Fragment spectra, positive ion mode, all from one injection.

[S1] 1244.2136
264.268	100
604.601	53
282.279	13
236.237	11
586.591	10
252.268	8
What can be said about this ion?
The ion is C80H159N2O6+. Likely class: Sphingolipids. (p = 0.97). Elutes at 14.2 min. CE 25.
Assigned peaks: 236.237 = C16H30N+; 252.268 = C17H34N+; 264.268 = C18H34N+; 282.279 = C18H36NO+

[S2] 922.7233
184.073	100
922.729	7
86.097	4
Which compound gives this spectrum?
Lipid PC 46:4 (C54H100NO8P, [M+H]+); chains and positions are not fixed. (p = 1.00). Elutes at 14.2 min. CE 25.
Assigned peaks: 86.097 = C5H12N+; 184.073 = C5H15NO4P+; 922.729 = precursor

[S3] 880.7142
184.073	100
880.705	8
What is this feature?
Level 3: PC O-44:4 | C52H98NO7P | [M+H]+. Elutes at 14.2 min. CE 25.
Assigned peaks: 184.073 = C5H15NO4P+

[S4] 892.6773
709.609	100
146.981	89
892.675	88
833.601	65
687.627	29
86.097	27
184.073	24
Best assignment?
Likely formula C50H96NO8P ([M+Na]+, ion C50H96NNaO8P+). Likely class: Glycerophospholipids. (p = 0.98). Elutes at 13.8 min. CE 25.
Assigned peaks: 86.097 = C5H12N+; 146.981 = C2H5NaO4P+; 892.675 = precursor

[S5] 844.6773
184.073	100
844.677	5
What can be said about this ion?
Likely formula C48H94NO8P ([M+H]+, ion C48H95NO8P+). Likely class: Glycerophospholipids. (p = 1.00). Elutes at 13.8 min. CE 25.
Assigned peaks: 184.073 = C5H15NO4P+; 844.677 = precursor

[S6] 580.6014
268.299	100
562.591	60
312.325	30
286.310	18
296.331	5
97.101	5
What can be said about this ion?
Level 3: related to Cer 38:0;O2, with -O (-15.9949 Da). 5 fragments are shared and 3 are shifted. Likely C38H77NO2, observed as [M+H]+. Most simply one oxygen fewer (a deoxy form), position undetermined. The link is tentative. Elutes at 14.0 min. CE 25.
Assigned peaks: 97.101 = C7H13+; 268.299 = C18H38N+; 286.310 = C18H40NO+; 296.331 = C20H42N+; 312.325 = C20H42NO+; 562.591 = C38H76NO+ (H2O lost)

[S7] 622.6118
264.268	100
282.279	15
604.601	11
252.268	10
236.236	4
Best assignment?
ceramide; Cer 18:1;O2/22:0; C40H79NO3; [M+H]+. Elutes at 14.1 min. CE 25.
Assigned peaks: 236.236 = C16H30N+; 252.268 = C17H34N+; 264.268 = C18H34N+; 282.279 = C18H36NO+; 604.601 = C40H78NO2+ (H2O lost)

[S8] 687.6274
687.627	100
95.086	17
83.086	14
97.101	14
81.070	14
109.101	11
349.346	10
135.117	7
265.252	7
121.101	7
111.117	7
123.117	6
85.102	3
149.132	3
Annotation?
Likely formula C45H84O5 ([M+H-H2O]+, ion C45H83O4+). Likely class: Glycerolipids. (p = 0.97). Elutes at 14.1 min. CE 25.
Assigned peaks: 81.070 = C6H9+; 83.086 = C6H11+; 85.102 = C6H13+; 95.086 = C7H11+; 97.101 = C7H13+; 109.101 = C8H13+; 111.117 = C8H15+; 121.101 = C9H13+; 123.117 = C9H15+; 135.117 = C10H15+; 149.132 = C11H17+; 265.252 = C18H33O+; 349.346 = C24H45O+; 687.627 = precursor

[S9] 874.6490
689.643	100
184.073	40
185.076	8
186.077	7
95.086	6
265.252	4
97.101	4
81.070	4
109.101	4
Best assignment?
phosphatidylserine; PS 42:1; C48H92NO10P; [M+H]+. Elutes at 13.9 min. CE 25.
Assigned peaks: 81.070 = C6H9+; 95.086 = C7H11+; 97.101 = C7H13+; 109.101 = C8H13+; 265.252 = C18H33O+; 689.643 = C45H85O4+ (C3H8NO6P lost)

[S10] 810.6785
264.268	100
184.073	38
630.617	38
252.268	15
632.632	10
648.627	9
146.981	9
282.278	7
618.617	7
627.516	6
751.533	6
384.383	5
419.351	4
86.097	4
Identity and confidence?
Fragments are those of a hexosylceramide. Mass fits HexCer 18:1;O2/24:1, C48H91NO8, as [M+H]+. Elutes at 13.9 min. CE 25.
Assigned peaks: 252.268 = C17H34N+; 264.268 = C18H34N+; 282.278 = C18H36NO+; 384.383 = C24H50NO2+; 419.351 = C27H47O3+; 618.617 = C41H80NO2+ (C7H12O6 lost); 630.617 = C42H80NO2+ (C6H12O6 lost); 632.632 = C42H82NO2+ (C6H10O6 lost); 648.627 = C42H82NO3+ (C6H10O5 lost)

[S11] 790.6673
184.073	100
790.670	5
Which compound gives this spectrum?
Lipid: PC O-37:0 (C45H92NO7P, [M+H]+). Elutes at 13.9 min. CE 25.
Assigned peaks: 184.073 = C5H15NO4P+; 790.670 = precursor

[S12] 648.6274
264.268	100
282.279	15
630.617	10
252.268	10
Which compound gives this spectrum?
Cer 18:1;O2/24:1, C42H81NO3, [M+H]+; ceramide by its class-specific fragments. Elutes at 14.1 min. CE 25.
Assigned peaks: 252.268 = C17H34N+; 264.268 = C18H34N+; 282.279 = C18H36NO+; 630.617 = C42H80NO2+ (H2O lost)

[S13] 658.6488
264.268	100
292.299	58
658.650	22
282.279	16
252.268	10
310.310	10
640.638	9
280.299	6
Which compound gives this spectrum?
ceramide; Cer 44:2;O2; C44H85NO3; [M+H-H2O]+. Sum composition; the individual chains are not resolved. Elutes at 14.0 min. CE 25.
Assigned peaks: 252.268 = C17H34N+; 264.268 = C18H34N+; 280.299 = C19H38N+; 282.279 = C18H36NO+; 292.299 = C20H38N+; 310.310 = C20H40NO+; 640.638 = C44H82NO+ (H2O lost); 658.650 = precursor

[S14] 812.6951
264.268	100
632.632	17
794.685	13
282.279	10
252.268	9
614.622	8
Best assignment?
Fragments are those of a hexosylceramide. Mass fits HexCer 18:1;O2/24:0, C48H93NO8, as [M+H]+. Elutes at 14.2 min. CE 25.
Assigned peaks: 252.268 = C17H34N+; 264.268 = C18H34N+; 282.279 = C18H36NO+; 614.622 = C42H80NO+ (C6H14O7 lost); 632.632 = C42H82NO2+ (C6H12O6 lost)

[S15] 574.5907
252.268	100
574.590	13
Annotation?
Tentative composition C39H76NO+. This ion alone may not settle the call. (p = 0.85). Elutes at 14.1 min. CE 25.
Assigned peaks: 252.268 = C17H34N+; 574.590 = precursor

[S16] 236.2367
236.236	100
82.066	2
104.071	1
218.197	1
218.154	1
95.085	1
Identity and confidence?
The ion is C16H30N+. (p = 0.96). Elutes at 14.2 min. CE 25.
Assigned peaks: 82.066 = C5H8N+ (C11H22 lost); 95.085 = C7H11+ (C9H19N lost); 236.236 = precursor

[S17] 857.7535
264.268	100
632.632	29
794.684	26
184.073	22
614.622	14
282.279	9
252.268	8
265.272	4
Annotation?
Lipid HexCer 44:1;O2 (C50H97NO8, [M+NH4]+); chains and positions are not fixed. (p = 0.97). Elutes at 14.2 min. CE 25.
Assigned peaks: 184.073 = C9H12O4+•; 252.268 = C17H34N+; 264.268 = C18H34N+; 282.279 = C18H36NO+; 632.632 = C42H82NO2+

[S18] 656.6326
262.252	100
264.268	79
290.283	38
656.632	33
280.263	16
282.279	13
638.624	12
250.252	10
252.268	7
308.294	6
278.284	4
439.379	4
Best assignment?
Lipid: Cer 44:3;O2 (C44H83NO3, [M+H-H2O]+). Elutes at 14.1 min. CE 25.
Assigned peaks: 250.252 = C17H32N+; 252.268 = C17H34N+; 262.252 = C18H32N+; 264.268 = C18H34N+; 278.284 = C19H36N+; 280.263 = C18H34NO+; 282.279 = C18H36NO+; 290.283 = C20H36N+; 638.624 = C44H80NO+ (H2O lost); 656.632 = precursor

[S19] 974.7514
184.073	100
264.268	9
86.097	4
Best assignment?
Likely formula C58H104NO8P ([M+H]+, ion C58H105NO8P+). Likely class: Glycerophospholipids. (p = 0.97). Elutes at 14.2 min. CE 25.
Assigned peaks: 86.097 = C5H12N+; 184.073 = C5H15NO4P+; 264.268 = C18H34N+

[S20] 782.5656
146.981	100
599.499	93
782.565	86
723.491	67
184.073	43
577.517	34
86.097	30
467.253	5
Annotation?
The ion is C42H82NNaO8P+. Likely class: Glycerophospholipids. (p = 0.97). Elutes at 14.0 min. CE 25.
Assigned peaks: 86.097 = C5H12N+; 146.981 = C2H5NaO4P+; 467.253 = C23H41NaO6P+; 577.517 = C35H70NaO4+; 782.565 = precursor

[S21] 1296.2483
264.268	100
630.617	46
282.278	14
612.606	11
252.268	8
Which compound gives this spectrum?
The ion is C84H163N2O6+. Likely class: Sphingolipids. (p = 0.93). Elutes at 14.1 min. CE 25.
Assigned peaks: 252.268 = C17H34N+; 264.268 = C18H34N+; 282.278 = C18H36NO+

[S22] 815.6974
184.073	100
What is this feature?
Lipid SM 42:1;O2 (C47H95N2O6P, [M+H]+); chains and positions are not fixed. (p = 0.92). Elutes at 13.8 min. CE 25.
Assigned peaks: 184.073 = C5H15NO4P+

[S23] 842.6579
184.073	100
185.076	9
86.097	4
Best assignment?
Likely formula C48H92NO8P ([M+H]+, ion C48H93NO8P+). Likely class: Glycerophospholipids. (p = 0.99). Elutes at 13.9 min. CE 25.
Assigned peaks: 86.097 = C5H12N+; 184.073 = C5H15NO4P+

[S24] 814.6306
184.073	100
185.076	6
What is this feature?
Likely formula C46H88NO8P ([M+H]+, ion C46H89NO8P+). Likely class: Glycerophospholipids. (p = 0.99). Elutes at 14.0 min. CE 25.
Assigned peaks: 184.073 = C5H15NO4P+

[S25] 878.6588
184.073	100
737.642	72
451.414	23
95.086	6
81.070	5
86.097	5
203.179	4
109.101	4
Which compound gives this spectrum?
The ion is C51H93NO8P+. Likely class: Glycerophospholipids. (p = 0.97). Elutes at 14.1 min. CE 25.
Assigned peaks: 81.070 = C6H9+; 86.097 = C5H12N+; 95.086 = C7H11+; 109.101 = C8H13+; 184.073 = C5H15NO4P+; 203.179 = C15H23+; 451.414 = C29H55O3+

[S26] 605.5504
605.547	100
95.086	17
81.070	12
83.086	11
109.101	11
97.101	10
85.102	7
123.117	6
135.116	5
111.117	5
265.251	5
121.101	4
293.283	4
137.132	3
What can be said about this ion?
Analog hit: DG 34:1 | [M+H-H2O]+ | delta +28.0313 | +C2H4. (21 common, 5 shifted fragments) Ion formula C39H73O4+. Most simply C2H4 more (chain two carbons longer, or two methyls), position undetermined. The formula is firmer than the structure. Elutes at 13.8 min. CE 25.
Assigned peaks: 81.070 = C6H9+; 83.086 = C6H11+; 85.102 = C6H13+; 95.086 = C7H11+; 97.101 = C7H13+; 109.101 = C8H13+; 111.117 = C8H15+; 121.101 = C9H13+; 123.117 = C9H15+; 135.116 = C10H15+; 137.132 = C10H17+; 605.547 = precursor

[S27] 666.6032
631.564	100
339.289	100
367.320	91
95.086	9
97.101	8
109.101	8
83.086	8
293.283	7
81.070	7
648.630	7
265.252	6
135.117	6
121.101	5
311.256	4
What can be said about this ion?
Head-group and chain ions give diacylglycerol: DG 18:1_20:1, C41H76O5, [M+NH4]+. Elutes at 13.9 min. CE 25.
Assigned peaks: 81.070 = C6H9+; 83.086 = C6H11+; 95.086 = C7H11+; 97.101 = C7H13+; 109.101 = C8H13+; 121.101 = C9H13+; 135.117 = C10H15+; 293.283 = C20H37O+; 339.289 = C21H39O3+; 367.320 = C23H43O3+; 631.564 = C41H75O4+ (H2O + NH3 lost)

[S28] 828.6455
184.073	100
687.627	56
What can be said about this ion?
The ion is C47H91NO8P+. Likely class: Glycerophospholipids. (p = 0.98). Elutes at 14.1 min. CE 25.
Assigned peaks: 184.073 = C5H15NO4P+; 687.627 = C45H83O4+ (C2H8NO4P lost)

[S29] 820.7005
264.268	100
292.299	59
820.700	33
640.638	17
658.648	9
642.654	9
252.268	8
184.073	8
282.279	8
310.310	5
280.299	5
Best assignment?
Likely formula C50H95NO8 ([M+H-H2O]+, ion C50H94NO7+). Likely class: Sphingolipids. (p = 0.97). Elutes at 14.0 min. CE 25.
Assigned peaks: 252.268 = C17H34N+; 264.268 = C18H34N+; 280.299 = C19H38N+; 282.279 = C18H36NO+; 292.299 = C20H38N+; 310.310 = C20H40NO+; 640.638 = C44H82NO+ (C6H12O6 lost); 642.654 = C44H84NO+ (C6H10O6 lost); 658.648 = C44H84NO2+ (C6H10O5 lost); 820.700 = precursor

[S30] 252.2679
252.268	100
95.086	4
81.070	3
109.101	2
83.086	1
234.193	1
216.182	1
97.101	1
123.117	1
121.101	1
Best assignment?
The ion is C17H34N+. Possibly formed in the source. (p = 0.99). Elutes at 14.1 min. CE 25.
Assigned peaks: 81.070 = C6H9+ (C11H25N lost); 83.086 = C6H11+ (C11H23N lost); 95.086 = C7H11+ (C10H23N lost); 97.101 = C7H13+ (C10H21N lost); 109.101 = C8H13+ (C9H21N lost); 121.101 = C9H13+ (C8H21N lost); 123.117 = C9H15+ (C8H19N lost); 252.268 = precursor

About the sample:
Organism: Homo sapiens
Mass spectrometer: ABI Sciex 6600 TripleTOF
Genotype: wild type
Strain: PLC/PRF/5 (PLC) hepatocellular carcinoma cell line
Material: Cultured cells
This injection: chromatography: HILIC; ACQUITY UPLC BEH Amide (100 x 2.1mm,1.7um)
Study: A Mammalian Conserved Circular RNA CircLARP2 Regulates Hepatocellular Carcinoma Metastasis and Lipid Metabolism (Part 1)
